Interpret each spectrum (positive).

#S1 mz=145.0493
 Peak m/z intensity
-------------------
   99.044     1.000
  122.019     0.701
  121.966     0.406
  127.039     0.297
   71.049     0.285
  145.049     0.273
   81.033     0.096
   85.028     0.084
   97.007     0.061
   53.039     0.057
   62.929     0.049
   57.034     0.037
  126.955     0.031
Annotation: Ion formula C6H9O4+; adduct and structure open. It comes off at 7.7 min.

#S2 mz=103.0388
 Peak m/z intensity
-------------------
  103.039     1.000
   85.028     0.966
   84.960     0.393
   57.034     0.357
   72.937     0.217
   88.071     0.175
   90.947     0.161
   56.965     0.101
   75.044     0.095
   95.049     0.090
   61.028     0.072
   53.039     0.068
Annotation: Main product ions: 85.028 C4H5O2+, 57.034 C3H5O+. Ion C4H7O3+, likely [M+H]+ of C4H6O3; structure open. It comes off at 7.7 min.
Possible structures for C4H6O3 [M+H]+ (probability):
Acetoacetic acid, CC(=O)CC(=O)O, p=0.09
O=C1CC(O)CO1, p=0.06
3,4-dihydroxybut-3-en-2-one, CC(=O)C(O)=CO, p=0.05
something else, p=0.80

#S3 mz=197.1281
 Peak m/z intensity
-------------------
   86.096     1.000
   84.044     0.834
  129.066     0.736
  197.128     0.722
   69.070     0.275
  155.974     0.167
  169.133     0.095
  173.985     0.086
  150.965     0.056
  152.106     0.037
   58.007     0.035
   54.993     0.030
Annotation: Fragments: 86.096 C5H12N+, 84.044 C4H6NO+. Ion formula C10H17N2O2+; adduct and structure open. May be an in-source fragment. It comes off at 9.3 min.

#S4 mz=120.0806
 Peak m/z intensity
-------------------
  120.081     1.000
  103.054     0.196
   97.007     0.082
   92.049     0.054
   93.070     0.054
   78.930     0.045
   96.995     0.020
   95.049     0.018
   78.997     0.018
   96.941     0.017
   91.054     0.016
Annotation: Peaks explained: 103.054 C8H7+, 93.070 C7H9+, 92.049 C6H6N+, 91.054 C7H7+. Ion formula C8H10N+; adduct and structure open. It comes off at 10.4 min.

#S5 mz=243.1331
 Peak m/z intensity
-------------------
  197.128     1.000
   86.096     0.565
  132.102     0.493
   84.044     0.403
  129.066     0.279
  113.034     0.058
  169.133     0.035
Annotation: Fragment formulas: 197.128 C10H17N2O2+, 132.102 C6H14NO2+, 129.066 C5H9N2O2+, 113.034 C4H5N2O2+, 86.096 C5H12N+, 84.044 C4H6NO+. Ion C11H19N2O4+, likely [M+H]+ of C11H18N2O4; structure open. It comes off at 9.3 min.
Possible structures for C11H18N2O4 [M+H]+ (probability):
3-(5-butan-2-yl-3,6-dioxopiperazin-2-yl)propanoic acid, CCC(C)C1NC(=O)C(CCC(=O)O)NC1=O, p=0.06
PyroglutamylIsoleucine, CCC(C)C(NC(=O)C1CCC(=O)N1)C(=O)O, p=0.06
Pyroglutamylleucine, CC(C)CC(NC(=O)C1CCC(=O)N1)C(=O)O, p=0.05
something else, p=0.83

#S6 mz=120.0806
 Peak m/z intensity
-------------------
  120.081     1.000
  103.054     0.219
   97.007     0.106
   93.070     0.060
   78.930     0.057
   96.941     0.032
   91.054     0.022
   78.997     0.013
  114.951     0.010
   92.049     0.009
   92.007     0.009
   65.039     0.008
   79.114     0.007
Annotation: Fragment formulas: 103.054 C8H7+, 93.070 C7H9+, 92.049 C6H6N+, 91.054 C7H7+. Ion formula C8H10N+; adduct and structure open. It comes off at 8.8 min.

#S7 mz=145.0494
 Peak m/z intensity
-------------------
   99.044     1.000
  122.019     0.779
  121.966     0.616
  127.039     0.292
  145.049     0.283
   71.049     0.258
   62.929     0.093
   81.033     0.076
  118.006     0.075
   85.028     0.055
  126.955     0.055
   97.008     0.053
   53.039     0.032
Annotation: Main product ions: 127.039 C6H7O3+, 99.044 C5H7O2+. Ion formula C6H9O4+; adduct and structure open. It comes off at 8.0 min.

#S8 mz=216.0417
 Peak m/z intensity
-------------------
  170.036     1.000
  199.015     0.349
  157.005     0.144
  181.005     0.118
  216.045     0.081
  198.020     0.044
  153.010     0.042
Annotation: Main product ions: 199.015 C9H8ClO3+, 181.005 C9H6ClO2+, 170.036 C8H9ClNO+, 157.005 C7H6ClO2+, 153.010 C8H6ClO+. [M+H]+ of 3-Chlorotyrosine (C9H10ClNO3); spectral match. NC(Cc1ccc(O)c(Cl)c1)C(=O)O. It comes off at 7.5 min.

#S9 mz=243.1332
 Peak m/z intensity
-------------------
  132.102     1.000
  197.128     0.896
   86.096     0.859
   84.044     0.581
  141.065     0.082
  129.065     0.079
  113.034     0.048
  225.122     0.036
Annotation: Assigned ions: 197.128 C10H17N2O2+, 132.102 C6H14NO2+, 86.096 C5H12N+, 84.044 C4H6NO+. Ion C11H19N2O4+, likely [M+H]+ of C11H18N2O4; structure open. It comes off at 9.5 min.
Possible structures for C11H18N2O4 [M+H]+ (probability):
3-(5-butan-2-yl-3,6-dioxopiperazin-2-yl)propanoic acid, CCC(C)C1NC(=O)C(CCC(=O)O)NC1=O, p=0.06
PyroglutamylIsoleucine, CCC(C)C(NC(=O)C1CCC(=O)N1)C(=O)O, p=0.06
Pyroglutamylleucine, CC(C)CC(NC(=O)C1CCC(=O)N1)C(=O)O, p=0.05
something else, p=0.83

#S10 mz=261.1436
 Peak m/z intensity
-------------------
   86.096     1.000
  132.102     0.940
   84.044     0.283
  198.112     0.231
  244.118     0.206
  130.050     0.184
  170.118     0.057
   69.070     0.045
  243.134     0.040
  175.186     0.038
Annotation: Fragment formulas: 132.102 C6H14NO2+, 86.096 C5H12N+. Putatively gamma-Glutamylleucine (C11H20N2O5, [M+H]+): CC(C)CC(NC(=O)CCC(N)C(=O)O)C(=O)O A positional isomer or stereoisomer could give the same spectrum. It comes off at 8.2 min.

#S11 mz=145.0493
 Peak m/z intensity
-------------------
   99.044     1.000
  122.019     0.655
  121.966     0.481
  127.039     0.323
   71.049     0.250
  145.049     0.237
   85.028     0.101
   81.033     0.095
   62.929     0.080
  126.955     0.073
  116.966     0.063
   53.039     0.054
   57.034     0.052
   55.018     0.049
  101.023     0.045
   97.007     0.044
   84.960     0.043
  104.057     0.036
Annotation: Main product ions: 127.039 C6H7O3+, 99.044 C5H7O2+, 85.028 C4H5O2+, 81.033 C5H5O+, 71.049 C4H7O+, 53.039 C4H5+. Ion formula C6H9O4+; adduct and structure open. It comes off at 7.5 min.

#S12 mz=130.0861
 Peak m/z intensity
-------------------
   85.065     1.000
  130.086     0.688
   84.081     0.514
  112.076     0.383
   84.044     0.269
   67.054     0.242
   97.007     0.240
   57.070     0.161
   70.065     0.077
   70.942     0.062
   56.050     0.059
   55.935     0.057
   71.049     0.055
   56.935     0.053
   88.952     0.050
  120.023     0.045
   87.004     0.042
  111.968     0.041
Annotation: Fragments: 112.076 C6H10NO+, 85.065 C5H9O+, 84.081 C5H10N+. Ion C6H12NO2+, likely [M+H]+ of C6H11NO2; structure open. It comes off at 8.1 min.

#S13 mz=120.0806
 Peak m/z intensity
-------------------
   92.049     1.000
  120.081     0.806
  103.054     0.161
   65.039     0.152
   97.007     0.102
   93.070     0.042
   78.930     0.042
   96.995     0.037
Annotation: Fragments: 103.054 C8H7+, 92.049 C6H6N+. Ion formula C8H10N+; adduct and structure open. It comes off at 10.6 min.

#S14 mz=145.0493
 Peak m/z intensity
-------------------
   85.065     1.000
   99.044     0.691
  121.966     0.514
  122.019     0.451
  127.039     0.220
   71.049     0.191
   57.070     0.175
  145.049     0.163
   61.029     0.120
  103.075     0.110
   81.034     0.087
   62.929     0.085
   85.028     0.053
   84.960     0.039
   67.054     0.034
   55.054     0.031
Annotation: Ion formula C6H9O4+; adduct and structure open. It comes off at 8.3 min.

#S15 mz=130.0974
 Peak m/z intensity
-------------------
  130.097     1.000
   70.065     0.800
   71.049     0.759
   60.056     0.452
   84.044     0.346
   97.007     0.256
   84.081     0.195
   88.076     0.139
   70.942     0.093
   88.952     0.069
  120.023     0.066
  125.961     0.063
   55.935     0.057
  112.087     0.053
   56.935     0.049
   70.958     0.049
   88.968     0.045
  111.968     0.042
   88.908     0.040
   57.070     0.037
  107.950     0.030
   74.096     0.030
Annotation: Peaks explained: 71.049 C4H7O+, 70.065 C4H8N+. Ion formula C5H12N3O+; adduct and structure open. It comes off at 8.1 min.
Possible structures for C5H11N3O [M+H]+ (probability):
4-guanidinobutanal, N=C(N)NCCCC=O, p=0.24
2-hydroxypyrrolidine-1-carboximidamide, N=C(N)N1CCCC1O, p=0.04
something else, p=0.72

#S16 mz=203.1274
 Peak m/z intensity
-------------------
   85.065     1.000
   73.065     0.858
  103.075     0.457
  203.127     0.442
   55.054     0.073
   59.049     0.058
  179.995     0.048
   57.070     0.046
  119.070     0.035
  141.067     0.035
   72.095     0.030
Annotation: Fragment formulas: 103.075 C5H11O2+, 85.065 C5H9O+, 73.065 C4H9O+, 59.049 C3H7O+, 57.070 C4H9+, 55.054 C4H7+. Ion formula C10H19O4+; adduct and structure open. It comes off at 9.3 min.
Possible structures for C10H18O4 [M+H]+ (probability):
1,4-Butanediol diglycidyl ether, C(CCOCC1CO1)COCC1CO1, p=0.18
something else, p=0.82

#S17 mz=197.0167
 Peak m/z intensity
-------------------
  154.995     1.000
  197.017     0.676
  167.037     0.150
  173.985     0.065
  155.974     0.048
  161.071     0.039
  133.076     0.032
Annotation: Unassigned. It comes off at 8.4 min.

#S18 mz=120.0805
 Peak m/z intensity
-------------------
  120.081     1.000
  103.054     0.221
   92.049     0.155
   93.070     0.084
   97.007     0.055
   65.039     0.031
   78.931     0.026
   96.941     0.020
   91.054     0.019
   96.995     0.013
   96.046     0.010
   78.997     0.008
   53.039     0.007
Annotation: Peaks explained: 103.054 C8H7+, 93.070 C7H9+, 92.049 C6H6N+, 65.039 C5H5+. Ion formula C8H10N+; adduct and structure open. It comes off at 9.9 min.

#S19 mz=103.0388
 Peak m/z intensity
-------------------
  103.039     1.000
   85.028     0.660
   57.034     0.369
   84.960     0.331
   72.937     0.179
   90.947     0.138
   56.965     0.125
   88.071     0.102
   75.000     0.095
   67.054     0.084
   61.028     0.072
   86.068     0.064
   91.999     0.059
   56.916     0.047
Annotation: Fragments: 85.028 C4H5O2+, 61.028 C2H5O2+, 57.034 C3H5O+. Ion C4H7O3+, likely [M+H]+ of C4H6O3; structure open. It comes off at 8.6 min.
Possible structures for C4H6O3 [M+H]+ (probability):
Acetoacetic acid, CC(=O)CC(=O)O, p=0.09
O=C1CC(O)CO1, p=0.06
3,4-dihydroxybut-3-en-2-one, CC(=O)C(O)=CO, p=0.05
something else, p=0.80

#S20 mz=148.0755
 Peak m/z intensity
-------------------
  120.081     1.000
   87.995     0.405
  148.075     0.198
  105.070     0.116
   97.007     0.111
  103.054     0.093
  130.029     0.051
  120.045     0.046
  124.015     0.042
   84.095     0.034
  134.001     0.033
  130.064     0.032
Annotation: Fragments: 120.081 C8H10N+, 120.045 C7H6NO+, 105.070 C8H9+, 103.054 C8H7+. Ion formula C9H10NO+; adduct and structure open. It comes off at 9.9 min.
Possible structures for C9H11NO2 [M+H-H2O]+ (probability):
Phenylalanine, NC(Cc1ccccc1)C(=O)O, p=0.18
something else, p=0.82

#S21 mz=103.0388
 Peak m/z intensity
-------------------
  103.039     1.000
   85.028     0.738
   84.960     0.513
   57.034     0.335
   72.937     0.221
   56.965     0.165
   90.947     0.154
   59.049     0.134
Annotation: Fragment formulas: 85.028 C4H5O2+, 59.049 C3H7O+, 57.034 C3H5O+. Ion C4H7O3+, likely [M+H]+ of C4H6O3; structure open. It comes off at 8.1 min.
Possible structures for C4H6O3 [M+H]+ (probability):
Acetoacetic acid, CC(=O)CC(=O)O, p=0.09
O=C1CC(O)CO1, p=0.06
3,4-dihydroxybut-3-en-2-one, CC(=O)C(O)=CO, p=0.05
something else, p=0.80

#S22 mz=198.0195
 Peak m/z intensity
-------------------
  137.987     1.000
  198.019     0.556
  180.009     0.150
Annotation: No confident match or formula. It comes off at 7.5 min.

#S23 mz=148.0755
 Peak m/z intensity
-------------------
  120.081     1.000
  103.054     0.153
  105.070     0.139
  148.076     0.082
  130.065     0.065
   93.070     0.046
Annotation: Fragments: 120.081 C8H10N+, 103.054 C8H7+. Ion formula C9H10NO+; adduct and structure open. It comes off at 10.3 min.
Possible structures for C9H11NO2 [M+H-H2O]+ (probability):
Phenylalanine, NC(Cc1ccccc1)C(=O)O, p=0.18
something else, p=0.82

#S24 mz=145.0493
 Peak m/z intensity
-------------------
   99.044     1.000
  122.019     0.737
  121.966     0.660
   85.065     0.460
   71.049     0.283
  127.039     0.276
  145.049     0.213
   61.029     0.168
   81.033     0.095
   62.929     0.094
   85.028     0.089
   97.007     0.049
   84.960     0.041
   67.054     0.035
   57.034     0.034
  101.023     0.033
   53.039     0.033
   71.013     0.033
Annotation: Fragments: 127.039 C6H7O3+, 99.044 C5H7O2+, 71.049 C4H7O+. Ion formula C6H9O4+; adduct and structure open. It comes off at 8.5 min.

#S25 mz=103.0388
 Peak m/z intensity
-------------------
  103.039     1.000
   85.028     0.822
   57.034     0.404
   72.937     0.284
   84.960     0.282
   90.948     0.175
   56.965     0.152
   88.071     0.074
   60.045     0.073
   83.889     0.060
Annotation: Main product ions: 85.028 C4H5O2+, 57.034 C3H5O+. Ion C4H7O3+, likely [M+H]+ of C4H6O3; structure open. It comes off at 7.8 min.
Possible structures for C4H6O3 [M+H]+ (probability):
Acetoacetic acid, CC(=O)CC(=O)O, p=0.09
O=C1CC(O)CO1, p=0.06
3,4-dihydroxybut-3-en-2-one, CC(=O)C(O)=CO, p=0.05
something else, p=0.80

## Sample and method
Organism: Homo sapiens
Material: serum
Method: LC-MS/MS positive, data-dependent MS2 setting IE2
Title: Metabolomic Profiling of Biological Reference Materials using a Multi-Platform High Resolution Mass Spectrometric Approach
Tags: Metabolomics, Biofluid
Repository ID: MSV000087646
